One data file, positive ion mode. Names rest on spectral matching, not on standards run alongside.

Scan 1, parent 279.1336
84.045	47 C4H6NO+
84.082	5 C5H10N+
91.055	100 C7H7+
108.082	14
118.065	5 C8H8N+
130.050	81 C5H8NO3+
131.051	6
173.108	14
174.091	24 C11H12NO+
175.107	5
191.116	17
219.112	7
220.098	31
237.120	6
What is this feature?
Likely formula C14H18N2O4 ([M+H]+, ion C14H19N2O4+). (p = 0.98). RT = 3.3 min.
Chance of each structure for C14H18N2O4 [M+H]+: CC(=O)NC(CCC(=O)NCc1ccccc1)C(=O)O (in silico) 0.20; other 0.80

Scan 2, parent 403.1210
133.101	5 C10H13+
155.067	9 C6H12NaO3+
209.153	8
227.056	4
237.030	5
271.045	6
299.105	5
317.123	36 C14H21O8+
341.120	6 C14H22NaO8+
351.099	8
359.130	100 C14H24NaO9+
360.135	18
361.134	4
403.121	100 C15H24NaO11+ (precursor)
What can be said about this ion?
Likely formula C15H24O11 ([M+Na]+, ion C15H24NaO11+). (p = 0.91). RT = 3.3 min

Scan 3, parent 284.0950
103.055	21 C8H7+
131.049	100 C9H7O+
132.052	8
163.075	13 C10H11O2+
Identity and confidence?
Ion formula C13H18NO4S+; adduct and structure open. (p = 1.00). RT = 2.9 min

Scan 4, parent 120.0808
77.025	4
77.040	23
91.055	54 C7H7+
92.059	6
93.055	4
95.049	37
102.047	11 C8H6+•
103.055	100 C8H7+
104.058	13
105.045	91
106.050	4
117.057	3
118.063	9
120.080	24 C8H10N+ (precursor)
Annotation?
Ion formula C8H10N+; adduct and structure open. Possibly formed in the source. (p = 0.94). RT = 0.5 min

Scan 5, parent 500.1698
105.070	7 C8H9+
115.054	2
130.050	3
133.065	27 C9H9O+
143.061	2
161.060	100 C10H9O2+
162.022	10 C5H8NO3S+
162.063	12
179.048	16
193.086	30 C11H13O3+
194.089	4
233.059	7
308.091	10
What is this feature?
Likely formula C21H29N3O9S ([M+H]+, ion C21H30N3O9S+). Likely class: Carboxylic acids and derivatives. (p = 0.99). RT = 3.6 min.
Chance of each structure for C21H29N3O9S [M+H]+: S-sinapylglutathione, COc1cc(C=CCSCC(NC(=O)CCC(N)C(=O)O)C(=O)NCC(=O)O)cc(OC)c1O 0.43; sinapyl-glutathione, COc1cc(C=CCNC(CCC(=O)NC(CS)C(=O)NCC(=O)O)C(=O)O)cc(OC)c1O 0.06; other 0.51

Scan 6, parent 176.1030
70.066	100 C4H8N+
86.061	3
98.061	3
111.011	4
113.046	3
113.070	63 C5H9N2O+
114.056	13 C5H8NO2+
116.071	9 C5H10NO2+
130.096	3
159.075	23
160.076	4
Best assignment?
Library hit: Citrulline; C6H13N3O3; [M+H]+; C(CCNC(N)=O)C(N)C(=O)O. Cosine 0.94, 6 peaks. RT = 0.3 min

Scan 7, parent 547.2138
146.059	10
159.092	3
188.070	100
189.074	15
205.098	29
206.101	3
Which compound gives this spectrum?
No annotation. RT = 0.8 min

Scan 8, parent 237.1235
84.045	31 C4H6NO+
91.055	100 C7H7+
92.059	5
102.056	2
108.080	3
130.050	6 C5H8NO3+
191.117	4
220.096	12 C12H14NO3+
What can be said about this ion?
Likely formula C12H16N2O3 ([M+H]+, ion C12H17N2O3+). Likely class: Carboxylic acids and derivatives. (p = 0.98). RT = 1.0 min.
Chance of each structure for C12H16N2O3 [M+H]+: 2-amino-5-(benzylamino)-5-oxopentanoic acid, NC(CCC(=O)NCc1ccccc1)C(=O)O (in silico) 0.22; other 0.78

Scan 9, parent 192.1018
105.069	3
106.064	5 C7H8N+
107.050	3
107.072	13 C7H9N+•
108.081	16 C7H10N+
134.060	34 C8H8NO+
135.042	6
135.065	3
149.083	21 C9H11NO+•
150.091	58 C9H12NO+
151.096	6
174.092	5
181.074	5
192.102	100 C11H14NO2+ (precursor)
Best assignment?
Ion formula C11H14NO2+; adduct and structure open. (p = 1.00). RT = 2.7 min

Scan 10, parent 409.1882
132.083	3
144.080	4 C10H10N+
146.060	22 C9H8NO+
159.093	4
170.061	3
188.070	100 C11H10NO2+
189.074	13
205.097	21 C11H13N2O2+
Which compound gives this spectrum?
Ion formula C22H25N4O4+; adduct and structure open. (p = 0.99). RT = 0.9 min.
Chance of each structure for C11H12N2O2 [2M+H]+: Tryptophan, NC(Cc1c[nH]c2ccccc12)C(=O)O 0.30; other 0.70

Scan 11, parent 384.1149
90.053	3
136.059	9
142.081	3
162.077	17 C7H8N5+
184.096	6
188.058	16 C10H8N2O2+•
192.052	13 C7H6N5O2+
202.110	7
206.067	11 C8H8N5O2+
220.117	16
225.091	6
234.062	11
252.074	100 C11H12N2O5+•
253.076	14
What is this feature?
Tentative: S-N6-succinyladenosine (C14H17N5O8, [M+H]+), OC(=O)CC(Nc1ncnc2c1ncn2C1OC(CO)C(O)C1O)C(=O)O, or a close isomer. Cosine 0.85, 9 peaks. RT = 0.7 min

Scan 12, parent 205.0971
115.054	17 C9H7+
117.059	13
118.065	87 C8H8N+
119.068	5
130.065	18 C9H8N+ indolylmethyl (quinolinium)
132.081	29 C9H10N+
142.065	24 C10H8N+
143.072	48 C10H9N+•
144.080	47 C10H10N+
146.060	100 C9H8NO+
147.063	6
159.092	16 C10H11N2+ tryptophan immonium
170.060	18 C11H8NO+
188.070	15 C11H10NO2+
Which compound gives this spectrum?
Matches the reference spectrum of Tryptophan. Formula C11H12N2O2, ion [M+H]+, structure NC(Cc1c[nH]c2ccccc12)C(=O)O. Stereochemistry is not determined. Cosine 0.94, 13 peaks. May be an in-source fragment of scan 7. RT = 0.8 min

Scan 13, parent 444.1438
76.024	3
116.017	3 C4H6NOS+
122.037	3
130.049	5 C5H8NO3+
137.060	100 C8H9O2+
138.061	8
144.011	4 C5H6NO2S+
162.022	17 C5H8NO3S+
170.028	3
179.049	26
180.052	3
233.058	9
245.060	3
308.091	10 C10H18N3O6S+
Which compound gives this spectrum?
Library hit: COc1cc(CNC(CCC(=O)NC(CS)C(=O)NCC(=O)O)C(=O)O)ccc1O; C18H25N3O8S; [M+H]+. RT = 2.6 min

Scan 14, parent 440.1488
76.023	4
105.071	10 C8H9+
116.016	3
130.051	4
133.065	100 C9H9O+
134.068	10
144.012	5 C5H6NO2S+
162.023	21 C5H8NO3S+
179.049	39
230.077	3
233.058	16
234.064	3
245.058	3
308.093	12
Annotation?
Likely formula C19H25N3O7S ([M+H]+, ion C19H26N3O7S+). (p = 0.99). RT = 3.4 min.
Chance of each structure for C19H25N3O7S [M+H]+: O=C(O)CNC(=O)C(CS)NC(=O)CCC(NCC=Cc1ccc(O)cc1)C(=O)O (in silico) 0.18; NC(CCC(=O)NC(CSC(CC=O)c1ccccc1)C(=O)NCC(=O)O)C(=O)O 0.13; NC(CCC(=O)NC(CSCC=Cc1ccc(O)cc1)C(=O)NCC(=O)O)C(=O)O 0.09; other 0.60

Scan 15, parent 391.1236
69.036	4
85.028	10 C4H5O2+
87.008	7 C3H3O3+
97.065	13 C6H9O+
101.022	9
109.031	8
115.075	7 C6H11O2+
125.059	7 C7H9O2+
127.039	20 C6H7O3+
135.031	4
136.077	4
143.070	100 C7H11O3+
144.073	11
159.028	9 C6H7O5+
Which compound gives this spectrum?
Ion formula C16H23O11+; adduct and structure open. (p = 0.97). RT = 3.4 min

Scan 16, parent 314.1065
105.071	16
115.054	5 C9H7+
133.065	52 C9H9O+
134.067	4
143.058	6
149.059	6 C9H9O2+
161.060	100 C10H9O2+
162.064	9
193.086	21 C11H13O3+
194.092	2
284.186	2
Identity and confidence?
Ion formula C14H20NO5S+; adduct and structure open. (p = 0.99). RT = 3.1 min

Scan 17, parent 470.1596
76.022	2
103.054	10 C8H7+
130.050	3
131.049	100 C9H7O+
132.052	11
144.011	3
162.022	12 C5H8NO3S+
163.075	20 C10H11O2+
164.079	3
179.049	17
233.059	7
308.091	8
What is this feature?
Likely formula C20H27N3O8S ([M+H]+, ion C20H28N3O8S+). (p = 0.99). RT = 3.5 min.
Chance of each structure for C20H27N3O8S [M+H]+: COc1cc(C=CCSCC(NC(=O)CCC(N)C(=O)O)C(=O)NCC(=O)O)ccc1O 0.23; COc1cc(C=CCNC(CCC(=O)NC(CS)C(=O)NCC(=O)O)C(=O)O)ccc1O (in silico) 0.05; other 0.72

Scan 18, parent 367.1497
118.064	12 C8H8N+
130.065	20 C9H8N+
132.081	12 C9H10N+
144.080	28 C10H10N+
146.060	59 C9H8NO+
156.080	25 C11H10N+
170.059	12 C11H8NO+
183.092	10 C12H11N2+
188.070	100 C11H10NO2+
203.052	14
218.066	11 C8H12NO6+
229.096	23 C13H13N2O2+
276.122	10 C15H18NO4+
332.114	17 C17H18NO6+
What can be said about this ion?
[M+H]+ of C17H22N2O7. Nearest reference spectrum 1-beta-D-Glucopyranosyl-L-tryptophan, NC(Cc1cn(C2OC(CO)C(O)C(O)C2O)c2ccccc12)C(=O)O; the fit is partial, so an isomer is as likely. RT = 0.9 min

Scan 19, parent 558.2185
121.029	100 C7H5O2+
122.032	7
127.039	6 C6H7O3+
130.085	9
139.038	2
232.096	2
250.107	14 C13H16NO4+
265.071	8 C13H13O6+
283.081	13 C13H15O7+
284.083	2
366.156	2
412.162	31 C19H26NO9+
413.164	9
Best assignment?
Ion formula C25H36NO13+; adduct and structure open. (p = 0.98). RT = 3.3 min

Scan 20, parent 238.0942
110.034	6
135.029	22 C5H3N4O+
153.040	17 C5H5N4O2+
154.047	4
161.047	9
178.073	100 C7H8N5O+
179.056	16 C7H7N4O2+
What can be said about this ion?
Likely formula C9H11N5O3 ([M+H]+, ion C9H12N5O3+). (p = 0.99). RT = 0.8 min

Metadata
Source given for the study: food metagenome
MS platform: maXis
Preparation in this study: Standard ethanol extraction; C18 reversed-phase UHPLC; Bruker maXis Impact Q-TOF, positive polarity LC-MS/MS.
Sample: material: galia; extract: ethanol; method: C18 RP-UHPLC, positive mode, maXis Impact; treatment: raw
Data set: GFOP - Food - Plate12 fruit vegetable
MassIVE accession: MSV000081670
